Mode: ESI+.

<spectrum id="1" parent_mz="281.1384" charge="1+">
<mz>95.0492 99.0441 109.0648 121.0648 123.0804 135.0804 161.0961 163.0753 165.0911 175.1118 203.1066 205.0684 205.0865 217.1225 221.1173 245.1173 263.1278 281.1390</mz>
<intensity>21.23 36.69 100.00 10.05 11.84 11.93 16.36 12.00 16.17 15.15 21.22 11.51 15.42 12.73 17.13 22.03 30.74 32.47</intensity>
<ann>"C6H7O+" "C5H7O2+" "C7H9O+" "C8H9O+" "" "" "C11H13O+" "C10H11O2+" "C10H13O2+" "C12H15O+" "C13H15O2+ loss of C2H6O3" "" "C12H13O3+ loss of C3H8O2" "C14H17O2+ loss of CH2O2 + H2O" "C13H17O3+ loss of C2H4O2" "C15H17O3+ loss of 2 H2O" "C15H19O4+ loss of H2O" "C15H21O5+ precursor"</ann>
</spectrum>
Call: Ion formula C15H21O5+; adduct and structure open. tR 4.1 min.

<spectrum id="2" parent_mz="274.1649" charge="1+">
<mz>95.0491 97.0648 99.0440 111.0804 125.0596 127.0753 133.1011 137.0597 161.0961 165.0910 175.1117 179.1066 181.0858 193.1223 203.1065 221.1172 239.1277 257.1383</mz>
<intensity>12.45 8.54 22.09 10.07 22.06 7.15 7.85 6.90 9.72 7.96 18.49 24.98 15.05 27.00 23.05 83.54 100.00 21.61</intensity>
<ann>"C6H7O+" "C6H9O+" "C5H7O2+" "C7H11O+" "C7H9O2+" "C7H11O2+" "" "C8H9O2+" "C11H13O+" "C10H13O2+" "C12H15O+ loss of CH9NO4" "C11H15O2+ loss of C2H9NO3" "C10H13O3+ loss of C3H11NO2" "C12H17O2+ loss of CH7NO3" "C13H15O2+ loss of H9NO3" "C13H17O3+ loss of 2 H2O + NH3" "C13H19O4+ loss of H2O + NH3" "C13H21O5+ loss of NH3"</ann>
</spectrum>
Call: Ion C13H24NO5+, likely [M+NH4]+ of C13H20O5; structure open. tR 4.1 min.

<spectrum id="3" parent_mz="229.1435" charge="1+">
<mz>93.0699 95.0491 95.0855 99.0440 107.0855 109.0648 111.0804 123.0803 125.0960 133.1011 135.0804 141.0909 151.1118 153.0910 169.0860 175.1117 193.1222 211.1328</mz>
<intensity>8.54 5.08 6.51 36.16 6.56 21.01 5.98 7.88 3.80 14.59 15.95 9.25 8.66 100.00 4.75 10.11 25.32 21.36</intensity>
<ann>"C7H9+" "C6H7O+" "C7H11+" "C5H7O2+" "C8H11+" "C7H9O+" "C7H11O+" "" "" "" "" "C8H13O2+ loss of C4H8O2" "C10H15O+ loss of C2H6O3" "C9H13O2+ loss of C3H8O2" "C9H13O3+ loss of C3H8O" "C12H15O+ loss of 3 H2O" "C12H17O2+ loss of 2 H2O" "C12H19O3+ loss of H2O"</ann>
</spectrum>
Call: Ion C12H21O4+, likely [M+H]+ of C12H20O4; structure open. tR 4.1 min.

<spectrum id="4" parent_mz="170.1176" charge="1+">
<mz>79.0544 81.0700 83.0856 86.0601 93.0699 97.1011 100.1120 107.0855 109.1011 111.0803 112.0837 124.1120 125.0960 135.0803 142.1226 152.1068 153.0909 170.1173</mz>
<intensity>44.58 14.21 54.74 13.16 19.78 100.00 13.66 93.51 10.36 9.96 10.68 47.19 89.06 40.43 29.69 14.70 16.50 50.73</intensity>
<ann>"C6H7+ loss of C3H9NO2" "C6H9+ loss of C3H7NO2" "C6H11+ loss of C3H5NO2" "C4H8NO+ loss of C5H8O" "C7H9+ loss of C2H7NO2" "C7H13+ loss of C2H3NO2" "C6H14N+ loss of C3H2O2" "C8H11+ loss of CH5NO2" "C8H13+ loss of CH3NO2" "C7H11O+ loss of C2H5NO" "" "C8H14N+ loss of CH2O2" "C8H13O+ loss of CH3NO" "" "C8H16NO+ loss of CO" "C9H14NO+ loss of H2O" "C9H13O2+ loss of NH3" "C9H16NO2+ precursor"</ann>
</spectrum>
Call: Ion formula C9H16NO2+; adduct and structure open. tR 4.1 min.

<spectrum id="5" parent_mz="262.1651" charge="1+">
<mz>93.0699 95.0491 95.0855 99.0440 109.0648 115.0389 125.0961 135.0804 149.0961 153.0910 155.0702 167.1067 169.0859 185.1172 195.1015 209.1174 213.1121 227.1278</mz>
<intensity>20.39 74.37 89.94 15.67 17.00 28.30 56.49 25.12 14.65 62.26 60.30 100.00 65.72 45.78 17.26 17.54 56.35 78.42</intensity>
<ann>"C7H9+" "C6H7O+" "C7H11+" "C5H7O2+" "C7H9O+" "C5H7O3+" "C8H13O+" "" "" "C9H13O2+" "" "C10H15O2+ loss of C2H9NO3" "C9H13O3+ loss of C3H11NO2" "C10H17O3+ loss of C2H7NO2" "C11H15O3+ loss of CH9NO2" "C12H17O3+ loss of 2 H2O + NH3" "C11H17O4+ loss of CH7NO" "C12H19O4+ loss of H2O + NH3"</ann>
</spectrum>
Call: Ion formula C12H24NO5+; adduct and structure open. tR 4.3 min.

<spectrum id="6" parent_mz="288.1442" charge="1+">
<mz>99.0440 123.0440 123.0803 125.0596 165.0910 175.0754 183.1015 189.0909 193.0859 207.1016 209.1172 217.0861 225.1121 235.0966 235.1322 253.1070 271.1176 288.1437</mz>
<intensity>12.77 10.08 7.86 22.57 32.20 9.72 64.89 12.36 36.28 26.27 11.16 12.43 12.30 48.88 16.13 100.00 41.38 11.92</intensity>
<ann>"C5H7O2+" "C7H7O2+" "" "C7H9O2+" "C10H13O2+" "C11H11O2+" "C10H15O3+" "C12H13O2+ loss of CH9NO4" "C11H13O3+ loss of C2H9NO3" "C12H15O3+ loss of CH7NO3" "C12H17O3+ loss of CH5NO3" "C13H13O3+ loss of H9NO3" "C12H17O4+ loss of CH5NO2" "C13H15O4+ loss of 2 H2O + NH3" "" "C13H17O5+ loss of H2O + NH3" "C13H19O6+ loss of NH3" "C13H22NO6+ precursor"</ann>
</spectrum>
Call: Ion C13H22NO6+, likely [M+NH4]+ of C13H18O6; structure open. tR 4.1 min.

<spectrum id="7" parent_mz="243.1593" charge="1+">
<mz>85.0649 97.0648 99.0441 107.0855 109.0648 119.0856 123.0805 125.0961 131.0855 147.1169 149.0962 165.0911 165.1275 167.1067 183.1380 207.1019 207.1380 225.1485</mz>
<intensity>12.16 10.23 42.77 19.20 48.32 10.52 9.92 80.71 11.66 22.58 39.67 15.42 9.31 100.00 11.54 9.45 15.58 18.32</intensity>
<ann>"C5H9O+" "C6H9O+" "C5H7O2+" "C8H11+" "C7H9O+" "C9H11+" "" "C8H13O+" "C10H11+" "C11H15+ loss of C2H8O4" "" "C10H13O2+ loss of C3H10O2" "C11H17O+ loss of C2H6O3" "C10H15O2+ loss of C3H8O2" "C11H19O2+ loss of C2H4O2" "" "C13H19O2+ loss of 2 H2O" "C13H21O3+ loss of H2O"</ann>
</spectrum>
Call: Ion C13H23O4+, likely [M+H]+ of C13H22O4; structure open. tR 4.2 min.

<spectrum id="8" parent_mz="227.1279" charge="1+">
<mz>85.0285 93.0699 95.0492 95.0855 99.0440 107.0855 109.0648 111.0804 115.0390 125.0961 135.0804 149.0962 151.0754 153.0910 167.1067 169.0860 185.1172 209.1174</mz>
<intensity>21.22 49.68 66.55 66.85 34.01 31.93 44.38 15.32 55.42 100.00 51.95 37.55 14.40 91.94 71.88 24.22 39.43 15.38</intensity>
<ann>"C4H5O2+" "C7H9+" "C6H7O+" "C7H11+" "C5H7O2+" "C8H11+" "C7H9O+" "C7H11O+" "C5H7O3+" "C8H13O+" "" "" "C9H11O2+ loss of C3H8O2" "C9H13O2+ loss of C3H6O2" "C10H15O2+ loss of C2H4O2" "C9H13O3+ loss of C3H6O" "C10H17O3+ loss of C2H2O" "C12H17O3+ loss of H2O"</ann>
</spectrum>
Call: Ion formula C12H19O4+; adduct and structure open. tR 4.3 min.

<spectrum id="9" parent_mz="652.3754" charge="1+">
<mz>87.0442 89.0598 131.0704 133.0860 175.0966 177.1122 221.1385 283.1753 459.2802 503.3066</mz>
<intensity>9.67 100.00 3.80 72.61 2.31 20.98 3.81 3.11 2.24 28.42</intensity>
<ann>"C4H7O2+" "C4H9O2+" "" "" "" "C8H17O4+" "" "" "" "C22H47O12+"</ann>
</spectrum>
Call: Ion C27H58NO16+, likely [M+NH4]+ of C27H54O16; structure open. Likely class: Organooxygen compounds. tR 4.2 min.
Structure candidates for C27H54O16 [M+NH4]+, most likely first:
  OCCOCCOCCOCCOCCOCCOCCOCCOCCOCCOCCOC1OCC(O)C(O)C1O (in silico), p=13%
  OCCOCCOCCOCCOCCOCCOCCOCCOCCOCCOCCOC1OC(CO)C(O)C1O (in silico), p=3%
  COC(=O)C(O)C(O)COCCOCCOCCOCCOCCOCCOCCOCCOCCOCCOCCO (in silico), p=3%
  not listed, p=81%

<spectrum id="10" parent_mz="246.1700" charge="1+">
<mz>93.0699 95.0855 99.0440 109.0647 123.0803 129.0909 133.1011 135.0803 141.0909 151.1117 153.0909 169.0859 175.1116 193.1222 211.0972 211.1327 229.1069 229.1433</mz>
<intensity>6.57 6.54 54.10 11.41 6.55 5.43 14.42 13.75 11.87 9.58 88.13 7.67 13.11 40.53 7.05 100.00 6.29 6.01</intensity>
<ann>"C7H9+" "C7H11+" "C5H7O2+" "C7H9O+" "" "C7H13O2+" "" "" "C8H13O2+" "C10H15O+ loss of C2H9NO3" "C9H13O2+ loss of C3H11NO2" "C9H13O3+ loss of C3H11NO" "C12H15O+ loss of H9NO3" "C12H17O2+ loss of 2 H2O + NH3" "" "C12H19O3+ loss of H2O + NH3" "" "C12H21O4+ loss of NH3"</ann>
</spectrum>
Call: Ion formula C12H24NO4+; adduct and structure open. tR 4.1 min.

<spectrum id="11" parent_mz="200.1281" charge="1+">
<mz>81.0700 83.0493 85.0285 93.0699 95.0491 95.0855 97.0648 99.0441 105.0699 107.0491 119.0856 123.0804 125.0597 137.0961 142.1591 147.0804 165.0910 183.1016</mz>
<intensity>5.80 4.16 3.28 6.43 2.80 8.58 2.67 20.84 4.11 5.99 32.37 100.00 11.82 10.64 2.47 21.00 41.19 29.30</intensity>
<ann>"C6H9+" "C5H7O+" "" "C7H9+" "" "C7H11+" "" "C5H7O2+" "C8H9+ loss of C2H9NO3" "C7H7O+ loss of C3H11NO2" "C9H11+ loss of CH7NO3" "" "C7H9O2+ loss of C3H9NO" "C9H13O+ loss of CH5NO2" "" "C10H11O+ loss of 2 H2O + NH3" "C10H13O2+ loss of H2O + NH3" "C10H15O3+ loss of NH3"</ann>
</spectrum>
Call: Ion formula C10H18NO3+; adduct and structure open. tR 4.3 min.

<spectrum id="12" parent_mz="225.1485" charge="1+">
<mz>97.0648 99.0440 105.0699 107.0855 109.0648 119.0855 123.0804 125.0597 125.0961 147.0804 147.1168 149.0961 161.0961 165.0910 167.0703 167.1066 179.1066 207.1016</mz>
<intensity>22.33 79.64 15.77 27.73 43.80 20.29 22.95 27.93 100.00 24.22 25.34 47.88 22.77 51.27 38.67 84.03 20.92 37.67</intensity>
<ann>"C6H9O+" "C5H7O2+" "C8H9+" "C8H11+" "C7H9O+" "C9H11+" "" "C7H9O2+" "C8H13O+" "C10H11O+ loss of C3H10O2" "C11H15+ loss of C2H6O3" "" "C11H13O+ loss of C2H8O2" "C10H13O2+ loss of C3H8O" "C9H11O3+ loss of C4H10" "C10H15O2+ loss of C3H6O" "C11H15O2+ loss of C2H6O" ""</ann>
</spectrum>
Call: Ion formula C13H21O3+; adduct and structure open. tR 4.2 min.

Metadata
Source given for the study: environmental samples
Instrument: Q Exactive
Study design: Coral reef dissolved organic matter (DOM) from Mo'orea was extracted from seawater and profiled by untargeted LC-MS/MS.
Method: Q Exactive LC-MS/MS, PPL extract
Material: seawater DOM (PPL extract)
Setting: coral reef, Mo'orea
Study: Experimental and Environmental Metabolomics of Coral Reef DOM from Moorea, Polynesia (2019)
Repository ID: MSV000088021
